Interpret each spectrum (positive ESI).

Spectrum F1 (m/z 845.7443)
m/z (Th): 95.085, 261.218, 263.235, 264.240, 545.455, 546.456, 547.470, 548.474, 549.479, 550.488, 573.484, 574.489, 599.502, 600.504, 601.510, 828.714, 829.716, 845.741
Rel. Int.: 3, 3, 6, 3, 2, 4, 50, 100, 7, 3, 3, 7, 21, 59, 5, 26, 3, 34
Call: No confident match or formula.

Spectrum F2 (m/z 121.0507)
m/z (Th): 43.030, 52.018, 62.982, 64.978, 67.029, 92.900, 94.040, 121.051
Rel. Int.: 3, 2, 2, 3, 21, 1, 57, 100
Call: [M+H]+ of Purine (C5H4N4); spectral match. c1ncc2nc[nH]c2n1. Belongs to Organoheterocyclic compounds / Imidazopyrimidines. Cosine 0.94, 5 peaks.
Fragment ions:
  52.018 = C3H2N+ loss of C2H3N3
  67.029 = C3H3N2+ loss of C2H2N2
  94.040 = C4H4N3+ loss of HCN
  121.051 = C5H5N4+ precursor

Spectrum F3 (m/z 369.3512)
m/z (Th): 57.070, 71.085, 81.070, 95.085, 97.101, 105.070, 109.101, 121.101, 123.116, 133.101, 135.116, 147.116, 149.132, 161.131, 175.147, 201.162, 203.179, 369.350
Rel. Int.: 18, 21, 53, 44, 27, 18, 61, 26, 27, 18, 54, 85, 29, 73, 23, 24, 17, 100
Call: The ion is C27H45+. Class: Steroids and steroid derivatives.
Fragment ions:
  57.070 = C4H9+
  71.085 = C5H11+
  81.070 = C6H9+
  95.085 = C7H11+
  97.101 = C7H13+
  105.070 = C8H9+
  109.101 = C8H13+
  121.101 = C9H13+
  123.116 = C9H15+
  133.101 = C10H13+
  135.116 = C10H15+
  147.116 = C11H15+
  149.132 = C11H17+
  161.131 = C12H17+
  175.147 = C13H19+
  201.162 = C15H21+
  203.179 = C15H23+
  369.350 = C27H45+ precursor

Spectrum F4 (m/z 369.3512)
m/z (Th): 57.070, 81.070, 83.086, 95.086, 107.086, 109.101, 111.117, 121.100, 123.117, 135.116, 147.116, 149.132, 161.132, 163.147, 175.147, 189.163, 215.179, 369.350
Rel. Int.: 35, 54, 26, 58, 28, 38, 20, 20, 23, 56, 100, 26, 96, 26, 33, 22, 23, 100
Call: The ion is C27H45+. Class: Steroids and steroid derivatives.
Fragment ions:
  57.070 = C4H9+
  81.070 = C6H9+
  83.086 = C6H11+
  95.086 = C7H11+
  107.086 = C8H11+
  109.101 = C8H13+
  111.117 = C8H15+
  121.100 = C9H13+
  123.117 = C9H15+
  135.116 = C10H15+
  147.116 = C11H15+
  149.132 = C11H17+
  161.132 = C12H17+
  163.147 = C12H19+
  175.147 = C13H19+
  189.163 = C14H21+
  215.179 = C16H23+
  369.350 = C27H45+ precursor

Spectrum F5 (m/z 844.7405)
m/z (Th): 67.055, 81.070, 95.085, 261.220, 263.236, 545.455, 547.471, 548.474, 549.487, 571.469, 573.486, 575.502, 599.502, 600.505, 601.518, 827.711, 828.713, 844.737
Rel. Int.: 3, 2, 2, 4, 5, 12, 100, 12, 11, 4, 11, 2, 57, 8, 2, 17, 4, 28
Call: Lipid: TG 50:4 (C53H94O6, [M+NH4]+).
Fragment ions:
  261.220 = C18H29O+
  263.236 = C18H31O+
  545.455 = C35H61O4+
  547.471 = C35H63O4+
  549.487 = C35H65O4+
  571.469 = C37H63O4+
  573.486 = C37H65O4+
  599.502 = C39H67O4+
  827.711 = C53H95O6+ loss of NH3
  844.737 = C53H98NO6+ precursor

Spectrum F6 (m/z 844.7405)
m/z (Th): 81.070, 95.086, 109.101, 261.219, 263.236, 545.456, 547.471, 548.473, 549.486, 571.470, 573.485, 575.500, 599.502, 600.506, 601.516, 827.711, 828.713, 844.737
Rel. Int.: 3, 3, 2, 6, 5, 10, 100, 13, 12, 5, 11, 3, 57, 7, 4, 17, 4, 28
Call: Lipid: TG 50:4 (C53H94O6, [M+NH4]+).
Fragment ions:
  261.219 = C18H29O+
  263.236 = C18H31O+
  545.456 = C35H61O4+
  547.471 = C35H63O4+
  549.486 = C35H65O4+
  571.470 = C37H63O4+
  573.485 = C37H65O4+
  599.502 = C39H67O4+
  601.516 = C39H69O4+
  827.711 = C53H95O6+ loss of NH3
  844.737 = C53H98NO6+ precursor

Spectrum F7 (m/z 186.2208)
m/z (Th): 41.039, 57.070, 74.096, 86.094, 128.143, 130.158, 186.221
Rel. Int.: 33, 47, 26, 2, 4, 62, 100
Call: Neutral formula C12H27N ([M+H]+); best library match Tributylamine, SMILES CCCCN(CCCC)CCCC. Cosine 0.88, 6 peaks.
Fragment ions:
  57.070 = C4H9+
  74.096 = C4H12N+
  128.143 = C8H18N+ loss of C4H10
  130.158 = C8H20N+ loss of C4H8
  186.221 = C12H28N+ precursor

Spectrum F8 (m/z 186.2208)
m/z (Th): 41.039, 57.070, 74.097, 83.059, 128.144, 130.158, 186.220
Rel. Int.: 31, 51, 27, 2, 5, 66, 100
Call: Putatively Tributylamine (C12H27N, [M+H]+): CCCCN(CCCC)CCCC. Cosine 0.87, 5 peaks.
Fragment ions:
  57.070 = C4H9+
  74.097 = C4H12N+
  128.144 = C8H18N+ loss of C4H10
  130.158 = C8H20N+ loss of C4H8
  186.220 = C12H28N+ precursor

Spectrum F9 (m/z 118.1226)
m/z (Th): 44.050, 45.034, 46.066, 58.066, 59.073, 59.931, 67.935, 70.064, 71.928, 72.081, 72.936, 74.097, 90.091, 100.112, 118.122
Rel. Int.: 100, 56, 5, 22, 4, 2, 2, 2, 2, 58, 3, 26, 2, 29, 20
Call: C6H15NO, seen as [M+H]+. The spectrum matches N,N-Diethylethanolamine, CCN(CC)CCO (MSI level 2). Class: Organonitrogen compounds. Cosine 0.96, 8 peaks.
Fragment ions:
  44.050 = C2H6N+ loss of C4H10O
  45.034 = C2H5O+ loss of C4H11N
  46.066 = C2H8N+ loss of C4H8O
  58.066 = C3H8N+ loss of C3H8O
  70.064 = C4H8N+ loss of C2H8O
  72.081 = C4H10N+ loss of C2H6O
  74.097 = C4H12N+ loss of C2H4O
  100.112 = C6H14N+ loss of H2O
  118.122 = C6H16NO+ precursor

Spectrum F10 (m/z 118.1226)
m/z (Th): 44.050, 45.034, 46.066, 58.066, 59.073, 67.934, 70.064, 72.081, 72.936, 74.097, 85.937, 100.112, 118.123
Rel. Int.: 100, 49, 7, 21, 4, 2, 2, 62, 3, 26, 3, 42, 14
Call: Neutral formula C6H15NO ([M+H]+); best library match N,N-Diethylethanolamine, SMILES CCN(CC)CCO. Belongs to Organic nitrogen compounds / Organonitrogen compounds. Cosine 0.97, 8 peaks.
Fragment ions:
  44.050 = C2H6N+ loss of C4H10O
  45.034 = C2H5O+ loss of C4H11N
  46.066 = C2H8N+ loss of C4H8O
  58.066 = C3H8N+ loss of C3H8O
  70.064 = C4H8N+ loss of C2H8O
  72.081 = C4H10N+ loss of C2H6O
  74.097 = C4H12N+ loss of C2H4O
  100.112 = C6H14N+ loss of H2O
  118.123 = C6H16NO+ precursor

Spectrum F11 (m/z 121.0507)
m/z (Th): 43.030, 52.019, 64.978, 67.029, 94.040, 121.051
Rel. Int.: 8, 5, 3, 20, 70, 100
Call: Putatively Purine (C5H4N4, [M+H]+): c1ncc2nc[nH]c2n1. Belongs to Imidazopyrimidines. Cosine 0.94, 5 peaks.
Fragment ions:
  52.019 = C3H2N+ loss of C2H3N3
  67.029 = C3H3N2+ loss of C2H2N2
  94.040 = C4H4N3+ loss of HCN
  121.051 = C5H5N4+ precursor

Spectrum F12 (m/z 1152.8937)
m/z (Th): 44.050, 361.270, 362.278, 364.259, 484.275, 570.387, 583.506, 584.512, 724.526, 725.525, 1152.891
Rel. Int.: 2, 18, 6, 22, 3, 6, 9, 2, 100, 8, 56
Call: No confident match or formula.

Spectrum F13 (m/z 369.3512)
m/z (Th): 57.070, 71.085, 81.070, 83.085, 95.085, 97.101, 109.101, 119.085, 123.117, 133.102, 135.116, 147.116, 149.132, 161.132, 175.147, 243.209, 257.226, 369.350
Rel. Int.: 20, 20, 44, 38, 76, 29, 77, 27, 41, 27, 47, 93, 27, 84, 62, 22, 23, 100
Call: The ion is C27H45+. Class: Steroids and steroid derivatives.
Fragment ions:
  57.070 = C4H9+
  71.085 = C5H11+
  81.070 = C6H9+
  83.085 = C6H11+
  95.085 = C7H11+
  97.101 = C7H13+
  109.101 = C8H13+
  119.085 = C9H11+
  123.117 = C9H15+
  133.102 = C10H13+
  135.116 = C10H15+
  147.116 = C11H15+
  149.132 = C11H17+
  161.132 = C12H17+
  175.147 = C13H19+
  243.209 = C18H27+
  257.226 = C19H29+
  369.350 = C27H45+ precursor

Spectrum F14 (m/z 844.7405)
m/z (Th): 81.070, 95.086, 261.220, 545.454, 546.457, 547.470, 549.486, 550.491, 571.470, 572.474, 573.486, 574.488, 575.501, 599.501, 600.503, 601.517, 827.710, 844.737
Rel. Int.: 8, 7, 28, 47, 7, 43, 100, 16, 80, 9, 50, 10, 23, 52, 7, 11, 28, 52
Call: Lipid: TG 50:4 (C53H94O6, [M+NH4]+). Only the total of carbons and double bonds is known.
Fragment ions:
  81.070 = C6H9+
  95.086 = C7H11+
  261.220 = C18H29O+
  545.454 = C35H61O4+
  547.470 = C35H63O4+
  549.486 = C35H65O4+
  571.470 = C37H63O4+
  573.486 = C37H65O4+
  575.501 = C37H67O4+
  599.501 = C39H67O4+
  601.517 = C39H69O4+
  827.710 = C53H95O6+ loss of NH3
  844.737 = C53H98NO6+ precursor

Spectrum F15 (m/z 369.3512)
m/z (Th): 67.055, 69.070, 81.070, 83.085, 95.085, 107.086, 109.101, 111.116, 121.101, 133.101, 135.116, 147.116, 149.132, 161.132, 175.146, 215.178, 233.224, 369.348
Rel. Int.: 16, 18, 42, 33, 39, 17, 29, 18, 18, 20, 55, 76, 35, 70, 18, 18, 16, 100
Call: The ion is C27H45+. Class: Steroids and steroid derivatives.
Fragment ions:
  67.055 = C5H7+
  69.070 = C5H9+
  81.070 = C6H9+
  83.085 = C6H11+
  95.085 = C7H11+
  107.086 = C8H11+
  109.101 = C8H13+
  111.116 = C8H15+
  121.101 = C9H13+
  133.101 = C10H13+
  135.116 = C10H15+
  147.116 = C11H15+
  149.132 = C11H17+
  161.132 = C12H17+
  175.146 = C13H19+
  215.178 = C16H23+
  233.224 = C17H29+
  369.348 = C27H45+ precursor

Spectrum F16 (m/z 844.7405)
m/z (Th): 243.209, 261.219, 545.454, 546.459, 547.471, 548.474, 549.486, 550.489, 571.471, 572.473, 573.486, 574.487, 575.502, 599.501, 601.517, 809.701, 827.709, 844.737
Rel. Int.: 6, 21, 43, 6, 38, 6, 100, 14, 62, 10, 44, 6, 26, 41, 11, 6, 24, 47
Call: [M+NH4]+ of TG 50:4, C53H94O6 (rule-based lipid annotation). Sum composition; the individual chains are not resolved.
Fragment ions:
  243.209 = C18H27+
  261.219 = C18H29O+
  545.454 = C35H61O4+
  547.471 = C35H63O4+
  549.486 = C35H65O4+
  571.471 = C37H63O4+
  573.486 = C37H65O4+
  575.502 = C37H67O4+
  599.501 = C39H67O4+
  601.517 = C39H69O4+
  809.701 = C53H93O5+ loss of H2O + NH3
  827.709 = C53H95O6+ loss of NH3
  844.737 = C53H98NO6+ precursor

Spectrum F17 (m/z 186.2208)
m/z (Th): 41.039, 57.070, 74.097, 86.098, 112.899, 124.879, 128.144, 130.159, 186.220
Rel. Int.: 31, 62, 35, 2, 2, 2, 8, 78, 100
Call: Neutral formula C12H27N ([M+H]+); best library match Tributylamine, SMILES CCCCN(CCCC)CCCC. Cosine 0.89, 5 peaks.
Fragment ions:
  57.070 = C4H9+
  74.097 = C4H12N+
  86.098 = C5H12N+
  128.144 = C8H18N+ loss of C4H10
  130.159 = C8H20N+ loss of C4H8
  186.220 = C12H28N+ precursor

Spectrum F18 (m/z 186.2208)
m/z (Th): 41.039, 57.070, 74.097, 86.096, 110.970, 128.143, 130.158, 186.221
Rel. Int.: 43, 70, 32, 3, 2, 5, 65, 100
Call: Neutral formula C12H27N ([M+H]+); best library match Tributylamine, SMILES CCCCN(CCCC)CCCC. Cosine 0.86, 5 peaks.
Fragment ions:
  57.070 = C4H9+
  74.097 = C4H12N+
  86.096 = C5H12N+
  128.143 = C8H18N+ loss of C4H10
  130.158 = C8H20N+ loss of C4H8
  186.221 = C12H28N+ precursor

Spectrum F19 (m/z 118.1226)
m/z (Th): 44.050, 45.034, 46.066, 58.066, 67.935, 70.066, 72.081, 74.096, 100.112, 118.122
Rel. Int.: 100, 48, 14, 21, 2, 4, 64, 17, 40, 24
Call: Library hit: N,N-Diethylethanolamine; C6H15NO; [M+H]+; CCN(CC)CCO. (Organic nitrogen compounds / Organonitrogen compounds). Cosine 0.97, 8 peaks.
Fragment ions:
  44.050 = C2H6N+ loss of C4H10O
  45.034 = C2H5O+ loss of C4H11N
  46.066 = C2H8N+ loss of C4H8O
  58.066 = C3H8N+ loss of C3H8O
  70.066 = C4H8N+ loss of C2H8O
  72.081 = C4H10N+ loss of C2H6O
  74.096 = C4H12N+ loss of C2H4O
  100.112 = C6H14N+ loss of H2O
  118.122 = C6H16NO+ precursor

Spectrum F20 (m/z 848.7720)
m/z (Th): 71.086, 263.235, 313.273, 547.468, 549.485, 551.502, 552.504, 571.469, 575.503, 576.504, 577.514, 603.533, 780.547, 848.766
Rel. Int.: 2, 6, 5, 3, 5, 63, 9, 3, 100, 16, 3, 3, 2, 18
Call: [M+NH4]+ of TG 50:2, C53H98O6 (rule-based lipid annotation). Sum composition; the individual chains are not resolved.
Fragment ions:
  263.235 = C18H31O+
  313.273 = C19H37O3+
  549.485 = C35H65O4+
  551.502 = C35H67O4+
  575.503 = C37H67O4+
  848.766 = C53H102NO6+ precursor

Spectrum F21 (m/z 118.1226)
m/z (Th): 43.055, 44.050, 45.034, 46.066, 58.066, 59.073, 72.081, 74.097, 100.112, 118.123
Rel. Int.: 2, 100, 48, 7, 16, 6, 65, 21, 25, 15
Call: Level 2: N,N-Diethylethanolamine | C6H15NO | [M+H]+ | C(C)N(CC)CCO. Compound class: Organic nitrogen compounds / Organonitrogen compounds. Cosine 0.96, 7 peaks.
Fragment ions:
  44.050 = C2H6N+ loss of C4H10O
  45.034 = C2H5O+ loss of C4H11N
  46.066 = C2H8N+ loss of C4H8O
  58.066 = C3H8N+ loss of C3H8O
  72.081 = C4H10N+ loss of C2H6O
  74.097 = C4H12N+ loss of C2H4O
  100.112 = C6H14N+ loss of H2O
  118.123 = C6H16NO+ precursor

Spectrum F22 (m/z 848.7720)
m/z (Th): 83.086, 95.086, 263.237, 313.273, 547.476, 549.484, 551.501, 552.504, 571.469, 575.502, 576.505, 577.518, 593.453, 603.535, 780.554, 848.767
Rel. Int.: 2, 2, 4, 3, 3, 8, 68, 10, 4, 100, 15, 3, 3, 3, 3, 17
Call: triacylglycerol; TG 50:2; C53H98O6; [M+NH4]+.
Fragment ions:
  263.237 = C18H31O+
  549.484 = C35H65O4+
  551.501 = C35H67O4+
  575.502 = C37H67O4+
  848.767 = C53H102NO6+ precursor

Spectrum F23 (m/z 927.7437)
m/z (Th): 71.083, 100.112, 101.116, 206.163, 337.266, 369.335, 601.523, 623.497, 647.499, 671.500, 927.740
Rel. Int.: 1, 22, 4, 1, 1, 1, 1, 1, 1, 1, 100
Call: No confident match or formula.

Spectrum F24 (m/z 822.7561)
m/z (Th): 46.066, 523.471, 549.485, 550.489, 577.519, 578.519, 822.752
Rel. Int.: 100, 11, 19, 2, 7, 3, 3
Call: The ion is C51H100NO6+. Class: Glycerolipids.
Fragment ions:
  523.471 = C33H63O4+
  549.485 = C35H65O4+
  577.519 = C37H69O4+
  822.752 = C51H100NO6+ precursor

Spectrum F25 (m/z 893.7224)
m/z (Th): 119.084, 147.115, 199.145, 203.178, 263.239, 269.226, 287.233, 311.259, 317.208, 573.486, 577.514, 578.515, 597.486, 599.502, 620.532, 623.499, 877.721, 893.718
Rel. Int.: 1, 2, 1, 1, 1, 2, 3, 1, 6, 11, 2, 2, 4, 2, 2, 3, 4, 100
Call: Unknown.

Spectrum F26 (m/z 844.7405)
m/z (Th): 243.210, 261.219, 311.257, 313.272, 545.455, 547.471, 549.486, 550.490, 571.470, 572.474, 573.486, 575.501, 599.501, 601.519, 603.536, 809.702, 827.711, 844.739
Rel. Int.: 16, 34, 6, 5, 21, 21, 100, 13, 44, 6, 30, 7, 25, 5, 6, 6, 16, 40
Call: triacylglycerol; TG 50:4; C53H94O6; [M+NH4]+.
Fragment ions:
  243.210 = C18H27+
  261.219 = C18H29O+
  311.257 = C19H35O3+
  313.272 = C19H37O3+
  545.455 = C35H61O4+
  547.471 = C35H63O4+
  549.486 = C35H65O4+
  571.470 = C37H63O4+
  573.486 = C37H65O4+
  575.501 = C37H67O4+
  599.501 = C39H67O4+
  601.519 = C39H69O4+
  603.536 = C39H71O4+
  809.702 = C53H93O5+ loss of H2O + NH3
  827.711 = C53H95O6+ loss of NH3
  844.739 = C53H98NO6+ precursor

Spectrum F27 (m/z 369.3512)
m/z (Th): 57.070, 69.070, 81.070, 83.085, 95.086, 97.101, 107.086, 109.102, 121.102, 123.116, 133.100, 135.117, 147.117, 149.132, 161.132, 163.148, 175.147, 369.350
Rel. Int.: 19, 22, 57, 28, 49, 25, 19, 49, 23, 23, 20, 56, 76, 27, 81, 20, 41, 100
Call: The ion is C27H45+. Class: Steroids and steroid derivatives.
Fragment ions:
  57.070 = C4H9+
  69.070 = C5H9+
  81.070 = C6H9+
  83.085 = C6H11+
  95.086 = C7H11+
  97.101 = C7H13+
  107.086 = C8H11+
  109.102 = C8H13+
  121.102 = C9H13+
  123.116 = C9H15+
  133.100 = C10H13+
  135.117 = C10H15+
  147.117 = C11H15+
  149.132 = C11H17+
  161.132 = C12H17+
  163.148 = C12H19+
  175.147 = C13H19+
  369.350 = C27H45+ precursor

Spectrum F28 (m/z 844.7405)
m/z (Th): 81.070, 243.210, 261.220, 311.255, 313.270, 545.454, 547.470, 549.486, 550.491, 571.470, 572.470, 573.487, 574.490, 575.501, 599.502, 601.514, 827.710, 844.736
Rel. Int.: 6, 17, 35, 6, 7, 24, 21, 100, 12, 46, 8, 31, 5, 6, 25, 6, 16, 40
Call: Level 3: TG 50:4 | C53H94O6 | [M+NH4]+. Sum composition; the individual chains are not resolved.
Fragment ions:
  81.070 = C6H9+
  243.210 = C18H27+
  261.220 = C18H29O+
  311.255 = C19H35O3+
  313.270 = C19H37O3+
  545.454 = C35H61O4+
  547.470 = C35H63O4+
  549.486 = C35H65O4+
  571.470 = C37H63O4+
  572.470 = C36H62NO4+
  573.487 = C37H65O4+
  575.501 = C37H67O4+
  599.502 = C39H67O4+
  601.514 = C39H69O4+
  827.710 = C53H95O6+ loss of NH3
  844.736 = C53H98NO6+ precursor

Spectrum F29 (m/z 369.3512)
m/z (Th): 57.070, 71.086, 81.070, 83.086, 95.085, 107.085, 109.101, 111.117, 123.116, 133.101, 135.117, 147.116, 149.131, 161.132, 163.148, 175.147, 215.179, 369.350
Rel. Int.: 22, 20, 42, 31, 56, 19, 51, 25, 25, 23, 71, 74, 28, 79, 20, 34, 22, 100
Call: The ion is C27H45+. Class: Steroids and steroid derivatives.
Fragment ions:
  57.070 = C4H9+
  71.086 = C5H11+
  81.070 = C6H9+
  83.086 = C6H11+
  95.085 = C7H11+
  107.085 = C8H11+
  109.101 = C8H13+
  111.117 = C8H15+
  123.116 = C9H15+
  133.101 = C10H13+
  135.117 = C10H15+
  147.116 = C11H15+
  149.131 = C11H17+
  161.132 = C12H17+
  163.148 = C12H19+
  175.147 = C13H19+
  215.179 = C16H23+
  369.350 = C27H45+ precursor

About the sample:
Organism: Homo sapiens
Acquired on: 6545 Q-TOF LC/MS
Study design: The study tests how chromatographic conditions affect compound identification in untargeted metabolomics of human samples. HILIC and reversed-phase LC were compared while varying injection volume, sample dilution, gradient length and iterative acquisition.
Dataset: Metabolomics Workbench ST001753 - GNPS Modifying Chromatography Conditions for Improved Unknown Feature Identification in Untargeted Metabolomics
